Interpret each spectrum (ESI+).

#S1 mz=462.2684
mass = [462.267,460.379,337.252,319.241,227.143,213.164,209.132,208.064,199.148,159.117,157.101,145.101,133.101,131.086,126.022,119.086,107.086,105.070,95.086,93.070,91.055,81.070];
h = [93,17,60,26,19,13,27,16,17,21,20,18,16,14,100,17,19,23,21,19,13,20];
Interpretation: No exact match. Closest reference: Taurocholic acid, CC(CCC(O)=NCCS(=O)(=O)O)C1CCC2C3C(O)CC4CC(O)CCC4(C)C3CC(O)C12C ([M+H-2H2O]+ 480.2778), shifted by -18.0106 (-H2O). Ion formula C26H40NO4S+. The scaffold is a hypothesis. Elutes at 2.6 min.
Peak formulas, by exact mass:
  m/z 462.267 C26H40NO4S+ (precursor)
  m/z 337.252 C24H33O+
  m/z 319.241 C24H31+
  m/z 213.164 C16H21+
  m/z 209.132 C16H17+
  m/z 208.064 C7H14NO4S+
  m/z 199.148 C15H19+
  m/z 159.117 C12H15+
  m/z 157.101 C12H13+
  m/z 145.101 C11H13+
  m/z 133.101 C10H13+
  m/z 131.086 C10H11+
  m/z 126.022 C2H8NO3S+
  m/z 119.086 C9H11+
  m/z 107.086 C8H11+
  m/z 105.070 C8H9+
  m/z 95.086 C7H11+
  m/z 93.070 C7H9+
  m/z 91.055 C7H7+
  m/z 81.070 C6H9+

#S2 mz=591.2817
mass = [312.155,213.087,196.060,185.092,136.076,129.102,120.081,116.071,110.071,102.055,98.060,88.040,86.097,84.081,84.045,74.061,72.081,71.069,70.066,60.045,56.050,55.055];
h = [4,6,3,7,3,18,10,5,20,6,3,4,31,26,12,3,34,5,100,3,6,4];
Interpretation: Composition C27H39N6O9+; not identified further. (p = 0.95). Elutes at 2.3 min.
Peak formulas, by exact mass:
  m/z 213.087 C9H13N2O4+
  m/z 185.092 C8H13N2O3+
  m/z 129.102 C6H13N2O+
  m/z 120.081 C8H10N+
  m/z 116.071 C5H10NO2+
  m/z 110.071 C5H8N3+
  m/z 102.055 C4H8NO2+
  m/z 86.097 C5H12N+
  m/z 84.081 C5H10N+
  m/z 84.045 C4H6NO+
  m/z 72.081 C4H10N+
  m/z 70.066 C4H8N+
  m/z 56.050 C3H6N+

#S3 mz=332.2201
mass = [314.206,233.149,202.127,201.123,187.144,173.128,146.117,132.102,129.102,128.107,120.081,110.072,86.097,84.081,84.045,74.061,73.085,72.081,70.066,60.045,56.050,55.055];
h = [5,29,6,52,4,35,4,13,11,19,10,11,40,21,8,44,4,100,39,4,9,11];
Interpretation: C15H30N3O5+; most likely C15H29N3O5 as [M+H]+. No structure assigned. Likely class: Polypeptides. (p = 0.99). Elutes at 2.3 min.
Possible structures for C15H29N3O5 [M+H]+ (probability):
  Val-Thr-Leu, CC(C)CC(NC(=O)C(NC(=O)C(N)C(C)C)C(C)O)C(=O)O 13%
  Val-Thr-Ile, CCC(C)C(NC(=O)C(NC(=O)C(N)C(C)C)C(C)O)C(=O)O 5%
  not listed 82%
Peak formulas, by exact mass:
  m/z 233.149 C10H21N2O4+ loss of C5H9NO
  m/z 201.123 C9H17N2O3+
  m/z 187.144 C9H19N2O2+
  m/z 173.128 C8H17N2O2+
  m/z 146.117 C7H16NO2+
  m/z 132.102 C6H14NO2+
  m/z 129.102 C6H13N2O+
  m/z 128.107 C7H14NO+
  m/z 120.081 C8H10N+
  m/z 110.072 C5H8N3+
  m/z 86.097 C5H12N+
  m/z 84.081 C5H10N+
  m/z 84.045 C4H6NO+
  m/z 74.061 C3H8NO+
  m/z 72.081 C4H10N+
  m/z 70.066 C4H8N+
  m/z 60.045 C2H6NO+
  m/z 56.050 C3H6N+
  m/z 55.055 C4H7+

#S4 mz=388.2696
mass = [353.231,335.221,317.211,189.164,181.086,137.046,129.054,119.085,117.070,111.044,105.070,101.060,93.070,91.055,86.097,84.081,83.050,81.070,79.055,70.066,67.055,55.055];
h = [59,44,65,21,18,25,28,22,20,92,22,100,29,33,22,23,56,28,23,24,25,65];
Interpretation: Composition C20H38NO6+; not identified further. Likely class: Fatty Acyls. (p = 1.00). Elutes at 2.5 min.
Peak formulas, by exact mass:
  m/z 317.211 C20H29O3+ loss of H9NO3
  m/z 189.164 C14H21+
  m/z 181.086 C10H13O3+
  m/z 137.046 C4H9O5+
  m/z 129.054 C6H9O3+
  m/z 119.085 C9H11+
  m/z 117.070 C9H9+
  m/z 111.044 C6H7O2+
  m/z 105.070 C8H9+
  m/z 101.060 C5H9O2+
  m/z 93.070 C7H9+
  m/z 91.055 C7H7+
  m/z 83.050 C5H7O+
  m/z 81.070 C6H9+
  m/z 79.055 C6H7+
  m/z 67.055 C5H7+
  m/z 55.055 C4H7+

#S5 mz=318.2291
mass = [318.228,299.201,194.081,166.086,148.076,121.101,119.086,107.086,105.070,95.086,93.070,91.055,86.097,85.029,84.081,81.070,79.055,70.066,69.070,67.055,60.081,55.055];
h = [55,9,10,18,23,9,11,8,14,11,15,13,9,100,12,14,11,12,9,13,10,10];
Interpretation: Level 3: CAR 9:0;O | C16H31NO5 | [M+H]+. Elutes at 2.5 min.
Peak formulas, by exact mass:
  m/z 318.228 C16H32NO5+ (precursor)
  m/z 166.086 C9H12NO2+
  m/z 148.076 C9H10NO+
  m/z 121.101 C9H13+
  m/z 119.086 C9H11+
  m/z 107.086 C8H11+
  m/z 105.070 C8H9+
  m/z 95.086 C7H11+
  m/z 93.070 C7H9+
  m/z 91.055 C7H7+
  m/z 86.097 C5H12N+
  m/z 85.029 C4H5O2+
  m/z 84.081 C5H10N+
  m/z 81.070 C6H9+
  m/z 79.055 C6H7+
  m/z 70.066 C4H8N+
  m/z 69.070 C5H9+
  m/z 67.055 C5H7+
  m/z 60.081 C3H10N+
  m/z 55.055 C4H7+

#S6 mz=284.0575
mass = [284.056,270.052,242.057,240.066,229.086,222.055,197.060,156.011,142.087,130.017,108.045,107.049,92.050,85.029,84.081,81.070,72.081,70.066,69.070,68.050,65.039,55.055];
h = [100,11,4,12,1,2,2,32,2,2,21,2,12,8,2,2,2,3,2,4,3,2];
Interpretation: Composition C10H15NNaO5S+; not identified further. Likely class: Carboxylic acids and derivatives. Another ion of the same compound would help confirm this. (p = 0.91). Elutes at 2.5 min.
Peak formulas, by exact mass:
  m/z 284.056 C10H15NNaO5S+ (precursor)
  m/z 240.066 C9H15NNaO3S+ loss of CO2
  m/z 222.055 C9H13NNaO2S+ loss of CH2O3
  m/z 156.011 C6H6NO2S+
  m/z 142.087 C7H12NO2+
  m/z 108.045 C6H6NO+
  m/z 107.049 C7H7O+
  m/z 92.050 C6H6N+
  m/z 85.029 C4H5O2+
  m/z 84.081 C5H10N+
  m/z 81.070 C6H9+
  m/z 72.081 C4H10N+
  m/z 70.066 C4H8N+
  m/z 69.070 C5H9+
  m/z 68.050 C4H6N+
  m/z 65.039 C5H5+
  m/z 55.055 C4H7+

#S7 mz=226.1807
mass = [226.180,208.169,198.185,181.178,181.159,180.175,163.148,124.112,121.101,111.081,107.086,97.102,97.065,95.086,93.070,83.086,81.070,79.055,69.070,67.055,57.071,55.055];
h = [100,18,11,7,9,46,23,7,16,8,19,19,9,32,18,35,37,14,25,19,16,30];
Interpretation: Composition C13H24NO2+; not identified further. (p = 1.00). Elutes at 2.6 min.
Peak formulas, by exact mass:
  m/z 226.180 C13H24NO2+ (precursor)
  m/z 208.169 C13H22NO+ loss of H2O
  m/z 198.185 C12H24NO+ loss of CO
  m/z 181.159 C12H21O+ loss of CH3NO
  m/z 180.175 C12H22N+ loss of CH2O2
  m/z 163.148 C12H19+ loss of CH5NO2
  m/z 124.112 C8H14N+
  m/z 121.101 C9H13+
  m/z 111.081 C7H11O+
  m/z 107.086 C8H11+
  m/z 97.102 C7H13+
  m/z 97.065 C6H9O+
  m/z 95.086 C7H11+
  m/z 93.070 C7H9+
  m/z 83.086 C6H11+
  m/z 81.070 C6H9+
  m/z 79.055 C6H7+
  m/z 69.070 C5H9+
  m/z 67.055 C5H7+
  m/z 57.071 C4H9+
  m/z 55.055 C4H7+

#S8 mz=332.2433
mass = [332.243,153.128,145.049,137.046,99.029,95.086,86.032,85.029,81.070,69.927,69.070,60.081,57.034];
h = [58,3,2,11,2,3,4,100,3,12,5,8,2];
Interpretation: Lipid: CAR 10:0;O (C17H33NO5, [M+H]+). Elutes at 2.5 min.
Peak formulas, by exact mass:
  m/z 332.243 C17H34NO5+ (precursor)
  m/z 137.046 C4H9O5+
  m/z 85.029 C4H5O2+
  m/z 69.070 C5H9+
  m/z 60.081 C3H10N+

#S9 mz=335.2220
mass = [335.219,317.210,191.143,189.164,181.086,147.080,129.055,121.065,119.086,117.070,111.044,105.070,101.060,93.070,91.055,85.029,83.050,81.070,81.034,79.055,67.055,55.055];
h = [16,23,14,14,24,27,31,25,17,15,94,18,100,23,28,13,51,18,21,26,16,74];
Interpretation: Level 3: related to the [M+H]+ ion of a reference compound, CCC=CCC(O)C=CC1C(O)CC2OC(=CCCCC(=O)O)CC21, with -O (-15.9949 Da). Ion C20H31O4+, neutral C20H30O4. Likely change: one oxygen fewer (a deoxy form). Treat the relationship as a lead only. Co-elutes with S4, which gives this ion as a fragment: possibly formed in the source. Elutes at 2.5 min.
Peak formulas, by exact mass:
  m/z 335.219 C20H31O4+ (precursor)
  m/z 181.086 C10H13O3+
  m/z 147.080 C10H11O+
  m/z 129.055 C6H9O3+
  m/z 121.065 C8H9O+
  m/z 119.086 C9H11+
  m/z 117.070 C9H9+
  m/z 111.044 C6H7O2+
  m/z 105.070 C8H9+
  m/z 101.060 C5H9O2+
  m/z 93.070 C7H9+
  m/z 91.055 C7H7+
  m/z 83.050 C5H7O+
  m/z 81.070 C6H9+
  m/z 79.055 C6H7+
  m/z 67.055 C5H7+
  m/z 55.055 C4H7+

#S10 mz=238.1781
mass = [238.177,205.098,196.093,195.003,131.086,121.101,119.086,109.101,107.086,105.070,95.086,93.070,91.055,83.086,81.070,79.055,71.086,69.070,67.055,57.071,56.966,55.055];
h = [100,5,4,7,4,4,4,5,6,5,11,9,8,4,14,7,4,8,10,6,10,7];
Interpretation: Composition C12H25NNaO2+; not identified further. Another ion of the same compound would help confirm this. (p = 0.98). Elutes at 2.6 min.
Peak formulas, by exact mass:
  m/z 238.177 C12H25NNaO2+ (precursor)
  m/z 121.101 C9H13+
  m/z 119.086 C9H11+
  m/z 109.101 C8H13+
  m/z 107.086 C8H11+
  m/z 105.070 C8H9+
  m/z 95.086 C7H11+
  m/z 93.070 C7H9+
  m/z 91.055 C7H7+
  m/z 83.086 C6H11+
  m/z 81.070 C6H9+
  m/z 79.055 C6H7+
  m/z 71.086 C5H11+
  m/z 69.070 C5H9+
  m/z 67.055 C5H7+
  m/z 57.071 C4H9+
  m/z 55.055 C4H7+

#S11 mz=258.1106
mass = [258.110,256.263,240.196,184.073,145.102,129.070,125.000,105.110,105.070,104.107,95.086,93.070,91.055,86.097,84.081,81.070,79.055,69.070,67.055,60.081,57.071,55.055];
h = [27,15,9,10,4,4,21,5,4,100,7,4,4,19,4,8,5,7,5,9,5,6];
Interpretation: No confident match or formula. Elutes at 2.6 min.

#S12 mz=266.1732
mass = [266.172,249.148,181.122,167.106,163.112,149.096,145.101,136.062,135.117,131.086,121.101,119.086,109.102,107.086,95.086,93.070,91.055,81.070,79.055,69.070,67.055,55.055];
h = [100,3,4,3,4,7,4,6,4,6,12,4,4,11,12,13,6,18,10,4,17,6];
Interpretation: Composition C13H25NNaO3+; not identified further. Another ion of the same compound would help confirm this. (p = 0.97). Elutes at 2.6 min.
Peak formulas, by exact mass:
  m/z 266.172 C13H25NNaO3+ (precursor)
  m/z 249.148 C13H22NaO3+ loss of NH3
  m/z 181.122 C11H17O2+ loss of C2H8NNaO
  m/z 167.106 C10H15O2+ loss of C3H10NNaO
  m/z 163.112 C11H15O+
  m/z 149.096 C10H13O+
  m/z 145.101 C11H13+
  m/z 135.117 C10H15+
  m/z 131.086 C10H11+
  m/z 121.101 C9H13+
  m/z 119.086 C9H11+
  m/z 109.102 C8H13+
  m/z 107.086 C8H11+
  m/z 95.086 C7H11+
  m/z 93.070 C7H9+
  m/z 91.055 C7H7+
  m/z 81.070 C6H9+
  m/z 79.055 C6H7+
  m/z 69.070 C5H9+
  m/z 67.055 C5H7+
  m/z 55.055 C4H7+

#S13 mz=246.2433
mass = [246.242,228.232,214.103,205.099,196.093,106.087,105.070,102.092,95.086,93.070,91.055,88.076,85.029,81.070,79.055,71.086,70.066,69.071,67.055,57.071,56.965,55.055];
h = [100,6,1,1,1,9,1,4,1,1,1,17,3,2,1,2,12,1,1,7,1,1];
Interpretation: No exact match. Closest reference: Lauryldiethanolamine, CCCCCCCCCCCCN(CCO)CCO ([M+H]+ 274.2741), shifted by -28.0313 (-C2H4). Likely C14H31NO2, observed as [M+H]+. The scaffold is a hypothesis. Elutes at 2.6 min.
Peak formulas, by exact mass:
  m/z 246.242 C14H32NO2+ (precursor)
  m/z 228.232 C14H30NO+ loss of H2O
  m/z 106.087 C4H12NO2+
  m/z 102.092 C5H12NO+
  m/z 88.076 C4H10NO+
  m/z 71.086 C5H11+
  m/z 70.066 C4H8N+
  m/z 69.071 C5H9+
  m/z 57.071 C4H9+
  m/z 55.055 C4H7+

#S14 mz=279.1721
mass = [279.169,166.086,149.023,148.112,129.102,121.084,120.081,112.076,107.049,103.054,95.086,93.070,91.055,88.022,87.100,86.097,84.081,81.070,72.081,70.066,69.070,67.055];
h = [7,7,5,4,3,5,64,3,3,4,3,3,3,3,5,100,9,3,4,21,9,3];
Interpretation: C15H22N2O3, seen as [M+H]+. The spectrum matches H-Leu-Phe-OH, CC(C)CC(N)C(=O)NC(Cc1ccccc1)C(=O)O (MSI level 2). Regioisomers cannot be ruled out by MS2. Compound class: Organic acids and derivatives / Carboxylic acids and derivatives. Elutes at 2.3 min.
Peak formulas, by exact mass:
  m/z 279.169 C15H23N2O3+ (precursor)
  m/z 166.086 C9H12NO2+
  m/z 149.023 C8H5O3+
  m/z 129.102 C6H13N2O+
  m/z 120.081 C8H10N+
  m/z 95.086 C7H11+
  m/z 93.070 C7H9+
  m/z 86.097 C5H12N+
  m/z 84.081 C5H10N+
  m/z 81.070 C6H9+
  m/z 72.081 C4H10N+
  m/z 70.066 C4H8N+
  m/z 69.070 C5H9+

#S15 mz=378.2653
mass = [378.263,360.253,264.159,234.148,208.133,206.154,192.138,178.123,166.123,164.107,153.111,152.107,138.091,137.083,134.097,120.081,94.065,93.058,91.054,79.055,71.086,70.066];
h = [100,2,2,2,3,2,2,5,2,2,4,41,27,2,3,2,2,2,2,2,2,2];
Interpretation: Level 4: C22H36NO4+. Elutes at 2.5 min.
Peak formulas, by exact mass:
  m/z 378.263 C22H36NO4+ (precursor)
  m/z 360.253 C22H34NO3+ loss of H2O
  m/z 234.148 C14H20NO2+
  m/z 208.133 C12H18NO2+
  m/z 206.154 C13H20NO+
  m/z 192.138 C12H18NO+
  m/z 178.123 C11H16NO+
  m/z 166.123 C10H16NO+
  m/z 164.107 C10H14NO+
  m/z 152.107 C9H14NO+
  m/z 138.091 C8H12NO+
  m/z 134.097 C9H12N+
  m/z 120.081 C8H10N+
  m/z 94.065 C6H8N+
  m/z 91.054 C7H7+
  m/z 79.055 C6H7+
  m/z 71.086 C5H11+
  m/z 70.066 C4H8N+

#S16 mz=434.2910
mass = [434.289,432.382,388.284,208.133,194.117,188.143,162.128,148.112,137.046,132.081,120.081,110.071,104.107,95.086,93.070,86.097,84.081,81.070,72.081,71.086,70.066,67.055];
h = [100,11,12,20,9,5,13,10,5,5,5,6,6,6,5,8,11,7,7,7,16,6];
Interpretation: The ion is best explained as C25H40NO5+. Elutes at 2.6 min.
Peak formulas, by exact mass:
  m/z 434.289 C25H40NO5+ (precursor)
  m/z 388.284 C24H38NO3+ loss of CH2O2
  m/z 208.133 C12H18NO2+
  m/z 194.117 C11H16NO2+
  m/z 188.143 C13H18N+
  m/z 162.128 C11H16N+
  m/z 148.112 C10H14N+
  m/z 137.046 C4H9O5+
  m/z 132.081 C9H10N+
  m/z 120.081 C8H10N+
  m/z 104.107 C5H14NO+
  m/z 95.086 C7H11+
  m/z 93.070 C7H9+
  m/z 86.097 C5H12N+
  m/z 84.081 C5H10N+
  m/z 81.070 C6H9+
  m/z 72.081 C4H10N+
  m/z 71.086 C5H11+
  m/z 70.066 C4H8N+
  m/z 67.055 C5H7+

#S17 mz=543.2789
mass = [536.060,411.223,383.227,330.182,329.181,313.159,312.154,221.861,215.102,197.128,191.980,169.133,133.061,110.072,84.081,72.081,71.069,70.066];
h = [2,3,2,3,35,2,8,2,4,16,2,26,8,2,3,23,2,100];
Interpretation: C23H39N6O9+; most likely C23H38N6O9 as [M+H]+. No structure assigned. Likely class: Polypeptides. (p = 0.99). Elutes at 1.9 min.
Possible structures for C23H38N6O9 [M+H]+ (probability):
  CC(C)C(N)C(=O)NC(CC(=O)O)C(=O)N1CCCC1C(=O)NC(C(=O)NC(CC(N)=O)C(=O)O)C(C)C (in silico) 20%
  not listed 80%
Peak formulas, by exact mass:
  m/z 169.133 C9H17N2O+
  m/z 133.061 C4H9N2O3+
  m/z 72.081 C4H10N+
  m/z 70.066 C4H8N+

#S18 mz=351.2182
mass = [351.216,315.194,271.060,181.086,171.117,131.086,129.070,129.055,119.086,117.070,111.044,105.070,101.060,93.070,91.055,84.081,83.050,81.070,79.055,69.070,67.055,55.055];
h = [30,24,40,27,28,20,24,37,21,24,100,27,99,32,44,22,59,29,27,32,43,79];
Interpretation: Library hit: CCC=CCC(O)C=CC1C(O)CC2OC(=CCCCC(=O)O)CC21; C20H30O5; [M+H]+. Belongs to Hydroxy acids and derivatives. Elutes at 2.5 min.
Peak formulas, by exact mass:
  m/z 351.216 C20H31O5+ (precursor)
  m/z 181.086 C10H13O3+
  m/z 171.117 C13H15+
  m/z 131.086 C10H11+
  m/z 129.070 C10H9+
  m/z 129.055 C6H9O3+
  m/z 119.086 C9H11+
  m/z 117.070 C9H9+
  m/z 111.044 C6H7O2+
  m/z 105.070 C8H9+
  m/z 101.060 C5H9O2+
  m/z 93.070 C7H9+
  m/z 91.055 C7H7+
  m/z 83.050 C5H7O+
  m/z 81.070 C6H9+
  m/z 79.055 C6H7+
  m/z 69.070 C5H9+ (*CC=CCC)
  m/z 67.055 C5H7+
  m/z 55.055 C4H7+ (*C=CCC)

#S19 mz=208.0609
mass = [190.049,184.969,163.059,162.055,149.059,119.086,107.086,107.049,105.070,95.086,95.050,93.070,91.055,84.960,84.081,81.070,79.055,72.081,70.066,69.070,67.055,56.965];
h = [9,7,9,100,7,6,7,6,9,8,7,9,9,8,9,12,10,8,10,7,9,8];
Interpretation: C10H10NO4+; most likely C10H9NO4 as [M+H]+. No structure assigned. (p = 0.91). Elutes at 1.9 min.
Possible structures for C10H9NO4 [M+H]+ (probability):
  2-(6-hydroxy-2-oxo-1,3-dihydroindol-3-yl)acetic acid, O=C(O)CC1C(=O)Nc2cc(O)ccc21 23%
  2-(5-hydroxy-2-oxo-1,3-dihydroindol-3-yl)acetic acid, O=C(O)CC1C(=O)Nc2ccc(O)cc21 (in silico) 8%
  not listed 69%
Peak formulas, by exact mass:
  m/z 162.055 C9H8NO2+ loss of CH2O2
  m/z 149.059 C9H9O2+ loss of CHNO2
  m/z 107.049 C7H7O+
  m/z 105.070 C8H9+
  m/z 95.050 C6H7O+
  m/z 93.070 C7H9+
  m/z 91.055 C7H7+
  m/z 79.055 C6H7+
  m/z 67.055 C5H7+

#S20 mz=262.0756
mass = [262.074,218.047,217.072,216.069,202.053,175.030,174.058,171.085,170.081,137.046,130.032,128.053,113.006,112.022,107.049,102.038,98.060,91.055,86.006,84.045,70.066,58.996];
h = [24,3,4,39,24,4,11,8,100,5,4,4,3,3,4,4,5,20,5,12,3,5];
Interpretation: Composition C10H16NO5S+; not identified further. Likely class: Carboxylic acids and derivatives. (p = 0.97). Elutes at 2.5 min.
Possible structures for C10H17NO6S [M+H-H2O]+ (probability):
  O=C(O)CCCC(NC(CCS)C(=O)O)C(=O)O 6%
  CSCCC(NC(CCC(=O)O)C(=O)O)C(=O)O 4%
  not listed 90%
Peak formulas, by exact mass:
  m/z 262.074 C10H16NO5S+ (precursor)
  m/z 216.069 C9H14NO3S+ loss of CH2O2
  m/z 202.053 C8H12NO3S+ loss of C2H4O2
  m/z 174.058 C7H12NO2S+ loss of C3H4O3
  m/z 170.081 C8H12NO3+ loss of C2H4O2S
  m/z 130.032 C5H8NOS+
  m/z 107.049 C7H7O+
  m/z 102.038 C4H8NS+
  m/z 98.060 C5H8NO+
  m/z 91.055 C7H7+
  m/z 86.006 C3H4NS+
  m/z 84.045 C4H6NO+
  m/z 58.996 C2H3S+

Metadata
Species: Mus musculus
Mass spectrometer: Q Exactive Plus
Sample: time: 10 days of treatment; health: uninfected; material: large intestine tissue; intestine segment position: C; treatment: none (uninfected)
Data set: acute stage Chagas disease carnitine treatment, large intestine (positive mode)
